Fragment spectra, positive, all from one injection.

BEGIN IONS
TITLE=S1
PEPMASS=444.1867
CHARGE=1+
427.157 27
409.147 77
395.132 35
391.177 24
391.138 50 C20H23O8+
381.155 30 C19H25O8+
377.123 39 C19H21O8+
363.144 43 C19H23O7+
359.113 25 C19H19O7+
349.128 46 C18H21O7+
345.133 31 C19H21O6+
331.154 20 C19H23O5+
331.117 45 C18H19O6+
317.139 25 C18H21O5+
317.102 24 C17H17O6+
313.107 21 C18H17O5+
303.123 33 C17H19O5+
289.107 24
285.112 30 C17H17O4+
271.097 25
257.118 24
243.102 26 C15H15O3+
133.086 48 C6H13O3+
113.060 100 C6H9O2+
103.039 43 C4H7O3+
101.060 61 C5H9O2+
89.060 71 C4H9O2+
87.044 24 C4H7O2+
END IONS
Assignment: Ion C20H30NO10+, likely [M+NH4]+ of C20H26O10; structure open. Eluted at 5.0 min.

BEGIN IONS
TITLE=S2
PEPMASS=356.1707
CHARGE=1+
356.168 32 precursor
339.144 84 C17H23O7+
321.170 25
321.134 94 C17H21O6+
321.097 19
307.119 32 C16H19O6+
303.159 23
303.123 44 C17H19O5+
297.012 20
293.139 43 C16H21O5+
289.107 26 C16H17O5+
279.123 23 C15H19O5+
275.128 46 C16H19O4+
261.112 42 C15H17O4+
257.117 20 C16H17O3+
243.102 28 C15H15O3+
233.118 26 C14H17O3+
229.122 22 C15H17O2+
219.102 19 C13H15O3+
215.107 30 C14H15O2+
173.096 20 C12H13O+
159.081 29 C11H11O+
158.073 75 C11H10O+•
145.086 100 C7H13O3+
133.086 46 C6H13O3+
117.055 55 C5H9O3+
99.081 20 C6H11O+
89.060 95 C4H9O2+
END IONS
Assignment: The ion is C17H26NO7+. Eluted at 5.0 min.

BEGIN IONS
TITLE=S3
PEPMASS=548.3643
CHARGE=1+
531.338 14 C24H51O12+
327.201 5 C14H31O8+
221.138 3
187.133 10 C10H19O3+
177.112 12 C8H17O4+
147.102 17 C7H15O3+
143.107 5 C8H15O2+
133.086 56 C6H13O3+
131.070 4
117.091 4
113.096 2
107.070 4
103.076 52 C5H11O2+
99.081 30 C6H11O+
95.049 2
89.060 100 C4H9O2+
87.044 20 C4H7O2+
85.065 3
81.070 11 C6H9+
END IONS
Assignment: Ion C24H54NO12+, likely [M+NH4]+ of C24H50O12; structure open. Class: Organooxygen compounds. Eluted at 5.0 min.

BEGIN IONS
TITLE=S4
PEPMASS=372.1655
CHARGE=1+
355.139 57 C17H23O8+
337.165 39
337.128 100 C17H21O7+
323.113 40 C16H19O7+
319.154 35
319.118 44 C17H19O6+
309.134 50 C16H21O6+
305.102 38 C16H17O6+
295.118 22 C15H19O6+
291.159 22
291.123 50 C16H19O5+
277.107 46 C15H17O5+
273.148 17
273.112 26 C16H17O4+
263.128 26 C15H19O4+
263.092 15 C14H15O5+
259.133 18 C16H19O3+
259.097 34 C15H15O4+
249.112 25 C14H17O4+
245.117 26 C15H17O3+
231.102 36 C14H15O3+
217.122 17 C14H17O2+
217.086 22
215.107 16 C14H15O2+
213.092 16 C14H13O2+
203.107 23 C13H15O2+
189.091 18 C12H13O2+
187.112 18 C13H15O+
END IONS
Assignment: Ion C17H26NO8+, likely [M+NH4]+ of C17H22O8; structure open. Eluted at 5.0 min.

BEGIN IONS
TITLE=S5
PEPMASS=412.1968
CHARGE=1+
395.171 62 C20H27O8+
395.133 39
377.161 100 C20H25O7+
377.122 56
363.146 26
363.108 21
359.149 68 C20H23O6+
349.166 32 C19H25O6+
349.128 35 C18H21O7+
345.134 27 C19H21O6+
345.097 20
341.139 23 C20H21O5+
331.155 58 C19H23O5+
331.118 28 C18H19O6+
317.139 38 C18H21O5+
317.102 29 C17H17O6+
313.144 35 C19H21O4+
303.123 24 C17H19O5+
299.128 35 C18H19O4+
289.144 21 C17H21O4+
285.149 27 C18H21O3+
285.112 20 C17H17O4+
271.133 31 C17H19O3+
257.117 25
253.123 20 C17H17O2+
243.139 20 C16H19O2+
229.122 23 C15H17O2+
215.107 21 C14H15O2+
END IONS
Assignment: Ion C20H30NO8+, likely [M+NH4]+ of C20H26O8; structure open. Eluted at 5.0 min.

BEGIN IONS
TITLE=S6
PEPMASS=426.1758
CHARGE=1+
426.174 25 precursor
409.192 23
409.150 66 C20H25O9+
391.178 50
391.138 100 C20H23O8+
377.124 37 C19H21O8+
373.166 43
373.128 47 C20H21O7+
363.144 47 C19H23O7+
359.113 33 C19H19O7+
355.155 21
349.129 27 C18H21O7+
345.171 29
345.134 58 C19H21O6+
331.155 21 C19H23O5+
331.118 46 C18H19O6+
327.160 28
327.123 26 C19H19O5+
317.139 23 C18H21O5+
313.144 26 C19H21O4+
313.107 33 C18H17O5+
303.123 22 C17H19O5+
299.128 27 C18H19O4+
285.149 21 C18H21O3+
285.112 34 C17H17O4+
271.133 20 C17H19O3+
257.118 21 C16H17O3+
241.123 22 C16H17O2+
END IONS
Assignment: Ion C20H28NO9+, likely [M+NH4]+ of C20H24O9; structure open. Eluted at 5.1 min.

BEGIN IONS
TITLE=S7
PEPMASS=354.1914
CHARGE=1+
354.191 100 precursor
337.165 35 C18H25O6+
337.128 43
336.145 24
322.129 28
319.154 44 C18H23O5+
319.117 40
308.186 86 C17H26NO4+
305.103 12
304.119 15
301.143 23 C18H21O4+
294.170 17 C16H24NO4+
294.134 13 C15H20NO5+
291.159 14 C17H23O4+
291.123 26 C16H19O5+
276.124 19 C15H18NO4+
273.148 17 C17H21O3+
273.112 18 C16H17O4+
262.108 16
259.097 16 C15H15O4+
231.102 14
203.107 15 C13H15O2+
187.112 13 C13H15O+
173.096 14 C12H13O+
145.101 12 C11H13+
95.086 34 C7H11+
94.065 13 C6H8N+
88.039 31 C3H6NO2+
END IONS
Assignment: Ion C18H28NO6+, likely [M+H]+ of C18H27NO6; structure open. Class: Carboxylic acids and derivatives. Eluted at 5.1 min.

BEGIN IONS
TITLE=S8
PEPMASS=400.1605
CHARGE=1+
383.264 32
383.172 8
383.133 7 C18H23O9+
365.161 17
365.123 10 C18H21O8+
347.150 12
337.129 7 C17H21O7+
333.135 6
319.155 9
319.118 7 C17H19O6+
305.139 6 C17H21O5+
305.103 6 C16H17O6+
301.144 6
287.129 6 C17H19O4+
249.170 13
191.128 28 C9H19O4+
173.117 33 C9H17O3+
161.081 12 C7H13O4+
133.086 65 C6H13O3+
131.070 9 C6H11O3+
117.091 16 C6H13O2+
117.055 100 C5H9O3+
115.075 35 C6H11O2+
113.060 19 C6H9O2+
99.081 14 C6H11O+
97.065 15 C6H9O+
89.060 14 C4H9O2+
75.044 35 C3H7O2+
END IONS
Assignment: Ion C18H26NO9+, likely [M+NH4]+ of C18H22O9; structure open. Eluted at 5.1 min.

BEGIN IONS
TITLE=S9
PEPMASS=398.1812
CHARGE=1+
398.181 20 precursor
381.155 69 C19H25O8+
363.182 21
363.144 100 C19H23O7+
363.107 13
349.129 27 C18H21O7+
345.171 25
345.133 48 C19H21O6+
335.149 42 C18H23O6+
331.118 25 C18H19O6+
327.123 14 C19H19O5+
321.134 21 C17H21O6+
317.139 54 C18H21O5+
303.123 37 C17H19O5+
299.128 29 C18H19O4+
289.143 23 C17H21O4+
285.112 26 C17H17O4+
275.128 19 C16H19O4+
273.149 13 C17H21O3+
271.133 23 C17H19O3+
257.117 27 C16H17O3+
243.138 16 C16H19O2+
243.102 17
239.108 15 C16H15O2+
229.122 23 C15H17O2+
215.107 18 C14H15O2+
211.112 14 C15H15O+
103.039 16 C4H7O3+
END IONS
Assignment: Ion C19H28NO8+, likely [M+NH4]+ of C19H24O8; structure open. Eluted at 5.1 min.

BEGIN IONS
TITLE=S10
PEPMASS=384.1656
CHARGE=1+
384.166 22 precursor
367.177 37
367.139 75 C18H23O8+
352.140 22 C17H22NO7+
349.166 64
349.128 100 C18H21O7+
335.113 31 C17H19O7+
331.155 46
331.118 41 C18H19O6+
321.134 54 C17H21O6+
317.102 28 C17H17O6+
307.119 21 C16H19O6+
303.159 42
303.123 52 C17H19O5+
289.143 21 C17H21O4+
289.107 35 C16H17O5+
285.149 25
275.128 32 C16H19O4+
271.133 24 C17H19O3+
271.097 25 C16H15O4+
261.112 25 C15H17O4+
257.117 24 C16H17O3+
243.138 22 C16H19O2+
243.102 27 C15H15O3+
229.122 27 C15H17O2+
215.108 24 C14H15O2+
201.091 21 C13H13O2+
117.055 33 C5H9O3+
END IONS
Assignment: The ion is C18H26NO8+. Eluted at 5.1 min.

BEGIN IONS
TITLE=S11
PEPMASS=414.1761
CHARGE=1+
397.150 54 C19H25O9+
379.177 48
379.138 100 C19H23O8+
365.123 44 C18H21O8+
361.165 41
361.128 51 C19H21O7+
351.144 47 C18H23O7+
347.113 45 C18H19O7+
343.155 25
337.129 29 C17H21O7+
333.170 27
333.133 52 C18H21O6+
319.118 52 C17H19O6+
315.160 25
315.123 29 C18H19O5+
305.138 26 C17H21O5+
301.143 26 C18H21O4+
301.107 41 C17H17O5+
291.123 27 C16H19O5+
287.128 31 C17H19O4+
273.112 40 C16H17O4+
259.097 25
255.102 24 C16H15O3+
245.118 25 C15H17O3+
231.102 24 C14H15O3+
229.122 23 C15H17O2+
227.107 23 C15H15O2+
117.055 29 C5H9O3+
END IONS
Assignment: Ion C19H28NO9+, likely [M+NH4]+ of C19H24O9; structure open. Eluted at 5.1 min.

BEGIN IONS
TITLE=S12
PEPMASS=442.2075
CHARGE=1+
442.213 47
425.185 38
425.143 57
407.172 100 C21H27O8+
407.133 99
393.118 48
389.160 81 C21H25O7+
389.121 41
379.139 56 C19H23O8+
375.145 47 C20H23O7+
375.107 50
371.149 40 C21H23O6+
361.165 55 C20H25O6+
361.128 59 C19H21O7+
357.134 38 C20H21O6+
347.150 50 C19H23O6+
347.113 59 C18H19O7+
343.155 47 C20H23O5+
333.134 43 C18H21O6+
329.139 62 C19H21O5+
329.102 46 C18H17O6+
315.123 47 C18H19O5+
301.144 44 C18H21O4+
301.107 44
287.128 37
283.133 39 C18H19O3+
269.117 42
241.123 39 C16H17O2+
END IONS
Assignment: Ion C21H32NO9+, likely [M+NH4]+ of C21H28O9; structure open. Eluted at 5.1 min.

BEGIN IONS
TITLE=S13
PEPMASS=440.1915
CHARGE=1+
423.168 63
405.155 100 C21H25O8+
391.141 33
387.183 20
387.144 54 C21H23O7+
377.161 34 C20H25O7+
373.129 34 C20H21O7+
363.146 21
359.149 48 C20H23O6+
355.118 18 C20H19O6+
345.134 42 C19H21O6+
341.138 31 C20H21O5+
331.155 17 C19H23O5+
327.123 39 C19H19O5+
317.139 18 C18H21O5+
313.144 23 C19H21O4+
313.107 16 C18H17O5+
309.112 17 C19H17O4+
299.128 32 C18H19O4+
285.112 22
281.117 20 C18H17O3+
271.133 18 C17H19O3+
267.102 16
257.117 21 C16H17O3+
253.123 18
239.108 16
211.112 15 C15H15O+
127.032 17
END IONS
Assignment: Ion C21H30NO9+, likely [M+NH4]+ of C21H26O9; structure open. Eluted at 5.1 min.

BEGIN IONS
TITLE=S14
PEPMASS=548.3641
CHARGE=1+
531.338 9 C24H51O12+
337.223 2
293.196 2
239.149 3
231.160 5 C12H23O4+
195.123 3
187.133 11 C10H19O3+
177.112 14 C8H17O4+
161.117 3
151.097 4
143.107 18 C8H15O2+
133.086 74 C6H13O3+
131.070 4
117.091 13 C6H13O2+
113.096 2
107.070 3
103.075 4
99.081 27 C6H11O+
89.060 100 C4H9O2+
87.044 17 C4H7O2+
83.086 3
81.070 14 C6H9+
79.055 2
END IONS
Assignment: Ion C24H54NO12+, likely [M+NH4]+ of C24H50O12; structure open. Class: Organooxygen compounds. Eluted at 5.1 min.

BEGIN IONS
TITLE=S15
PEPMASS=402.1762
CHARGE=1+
385.146 42
367.176 34
367.139 100 C18H23O8+
353.123 54 C17H21O8+
349.165 38
349.128 64 C18H21O7+
339.144 51 C17H23O7+
335.113 61 C17H19O7+
325.128 37 C16H21O7+
321.133 66 C17H21O6+
317.102 36 C17H17O6+
307.118 65 C16H19O6+
303.123 37 C17H19O5+
293.138 28 C16H21O5+
293.102 26 C15H17O6+
289.107 60 C16H17O5+
279.123 35 C15H19O5+
275.128 32 C16H19O4+
275.092 35 C15H15O5+
271.097 29 C16H15O4+
261.112 46 C15H17O4+
247.097 42
243.102 34 C15H15O3+
233.117 28 C14H17O3+
229.087 30
219.102 34 C13H15O3+
215.107 29 C14H15O2+
201.091 28 C13H13O2+
END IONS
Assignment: Ion C18H28NO9+, likely [M+NH4]+ of C18H24O9; structure open. Eluted at 5.1 min.

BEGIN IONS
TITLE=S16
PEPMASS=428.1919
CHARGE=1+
411.167 47
393.155 100 C20H25O8+
379.140 45 C19H23O8+
375.144 66 C20H23O7+
365.160 40 C19H25O7+
361.129 53 C19H21O7+
357.133 22 C20H21O6+
351.145 26 C18H23O7+
347.149 56 C19H23O6+
343.118 29 C19H19O6+
333.134 55 C18H21O6+
329.139 34 C19H21O5+
319.118 22 C17H19O6+
315.123 52 C18H19O5+
301.144 26 C18H21O4+
301.107 30 C17H17O5+
297.112 24 C18H17O4+
287.128 40 C17H19O4+
273.112 30
269.117 29 C17H17O3+
245.118 24 C15H17O3+
241.123 24
227.107 30 C15H15O2+
141.091 61 C8H13O2+
133.086 37 C6H13O3+
103.039 25 C4H7O3+
89.060 56 C4H9O2+
87.044 26 C4H7O2+
END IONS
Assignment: Ion C20H30NO9+, likely [M+NH4]+ of C20H26O9; structure open. Eluted at 5.1 min.

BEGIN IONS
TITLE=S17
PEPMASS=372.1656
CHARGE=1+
355.139 60 C17H23O8+
337.165 44
337.128 100 C17H21O7+
323.113 52 C16H19O7+
319.154 36
319.118 44 C17H19O6+
309.134 50 C16H21O6+
305.102 43 C16H17O6+
295.118 28 C15H19O6+
291.159 24
291.123 50 C16H19O5+
277.107 52 C15H17O5+
273.148 19
273.112 21 C16H17O4+
263.128 26 C15H19O4+
259.133 17 C16H19O3+
259.097 35 C15H15O4+
249.112 28 C14H17O4+
245.117 27 C15H17O3+
235.097 17 C13H15O4+
233.117 18 C14H17O3+
231.138 17 C15H19O2+
231.102 38 C14H15O3+
217.122 17 C14H17O2+
217.087 26
203.107 26 C13H15O2+
189.091 21 C12H13O2+
187.112 19 C13H15O+
END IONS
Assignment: Ion C17H26NO8+, likely [M+NH4]+ of C17H22O8; structure open. Eluted at 5.1 min.

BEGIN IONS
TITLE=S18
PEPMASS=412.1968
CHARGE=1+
412.201 20 precursor
395.171 59 C20H27O8+
395.133 32
377.161 100 C20H25O7+
377.122 42
363.146 24
363.108 20
359.149 59 C20H23O6+
349.166 31 C19H25O6+
349.128 28 C18H21O7+
345.134 23 C19H21O6+
341.138 19 C20H21O5+
335.150 18 C18H23O6+
331.154 52 C19H23O5+
331.118 23 C18H19O6+
317.139 34 C18H21O5+
317.102 20 C17H17O6+
313.144 35 C19H21O4+
299.128 35 C18H19O4+
289.143 18 C17H21O4+
285.149 22 C18H21O3+
285.112 20 C17H17O4+
271.133 29 C17H19O3+
257.118 20
243.138 19 C16H19O2+
243.102 18
227.107 18
215.107 18 C14H15O2+
END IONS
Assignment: Ion C20H30NO8+, likely [M+NH4]+ of C20H26O8; structure open. Eluted at 5.1 min.

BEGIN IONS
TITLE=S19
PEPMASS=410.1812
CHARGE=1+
410.178 37 precursor
393.154 95 C20H25O8+
392.171 21 C20H26NO7+
378.158 23
375.182 24
375.144 100 C20H23O7+
361.131 24
357.171 23
357.133 38 C20H21O6+
347.149 43 C19H23O6+
343.118 19 C19H19O6+
333.134 20 C18H21O6+
329.175 17
329.138 51 C19H21O5+
315.123 28 C18H19O5+
311.128 22 C19H19O4+
301.144 25 C18H21O4+
297.112 19 C18H17O4+
287.128 22 C17H19O4+
283.133 21 C18H19O3+
269.117 19 C17H17O3+
255.138 16 C17H19O2+
255.102 15
241.123 18 C16H17O2+
227.107 18 C15H15O2+
133.086 29 C6H13O3+
89.060 31 C4H9O2+
86.060 18
END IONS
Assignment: The ion is C20H28NO8+. Eluted at 5.2 min.

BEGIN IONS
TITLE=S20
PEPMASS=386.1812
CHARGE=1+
386.184 15 precursor
369.155 57 C18H25O8+
351.181 16
351.144 100 C18H23O7+
337.129 40 C17H21O7+
333.170 20
333.133 58 C18H21O6+
323.149 39 C17H23O6+
319.118 36 C17H19O6+
315.123 16 C18H19O5+
309.134 22 C16H21O6+
305.138 56 C17H21O5+
301.107 22 C17H17O5+
291.123 48 C16H19O5+
287.128 30 C17H19O4+
277.144 22 C16H21O4+
277.107 18 C15H17O5+
273.112 39 C16H17O4+
263.128 24 C15H19O4+
259.133 24 C16H19O3+
259.097 18 C15H15O4+
245.117 32 C15H17O3+
231.102 28
227.107 19 C15H15O2+
217.122 21 C14H17O2+
203.107 21 C13H15O2+
133.086 20 C6H13O3+
89.060 29 C4H9O2+
END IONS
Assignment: Ion C18H28NO8+, likely [M+NH4]+ of C18H24O8; structure open. Eluted at 5.2 min.

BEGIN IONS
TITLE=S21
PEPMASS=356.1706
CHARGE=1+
356.167 41 precursor
339.144 85 C17H23O7+
324.144 21 C16H22NO6+
321.170 30
321.133 100 C17H21O6+
307.118 36 C16H19O6+
303.159 22
303.123 43 C17H19O5+
293.138 48 C16H21O5+
289.107 35 C16H17O5+
279.123 30 C15H19O5+
275.128 55 C16H19O4+
261.112 45 C15H17O4+
257.117 17 C16H17O3+
247.133 19 C15H19O3+
247.097 15 C14H15O4+
243.102 28 C15H15O3+
233.118 26 C14H17O3+
229.122 22 C15H17O2+
219.102 18 C13H15O3+
215.107 32 C14H15O2+
201.091 20
187.112 17 C13H15O+
173.096 20 C12H13O+
171.117 17 C13H15+
143.107 17 C8H15O2+
117.055 26 C5H9O3+
81.070 16 C6H9+
END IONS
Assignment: The ion is C17H26NO7+. Eluted at 5.2 min.

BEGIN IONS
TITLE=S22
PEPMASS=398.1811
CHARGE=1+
398.181 20 precursor
381.154 68 C19H25O8+
363.182 25
363.144 100 C19H23O7+
349.130 28 C18H21O7+
345.171 29
345.133 44 C19H21O6+
335.149 43 C18H23O6+
331.118 27 C18H19O6+
321.134 20 C17H21O6+
317.175 15
317.139 52 C18H21O5+
303.123 38 C17H19O5+
299.164 14
299.128 25 C18H19O4+
289.144 23 C17H21O4+
289.107 15 C16H17O5+
285.112 30 C17H17O4+
275.128 25 C16H19O4+
271.133 24 C17H19O3+
257.117 27 C16H17O3+
243.138 14 C16H19O2+
243.102 21
241.123 14 C16H17O2+
239.107 13 C16H15O2+
229.123 21 C15H17O2+
215.107 20 C14H15O2+
171.117 13 C13H15+
END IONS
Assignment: The ion is C19H28NO8+. Eluted at 5.2 min.

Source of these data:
Source given for the study: Ocean Environmental Samples
Acquired on: Q Exactive
Sample metadata: method: Q Exactive
Title: 220420 CCEP2107Colimitation EnvMetabOrbi
Repository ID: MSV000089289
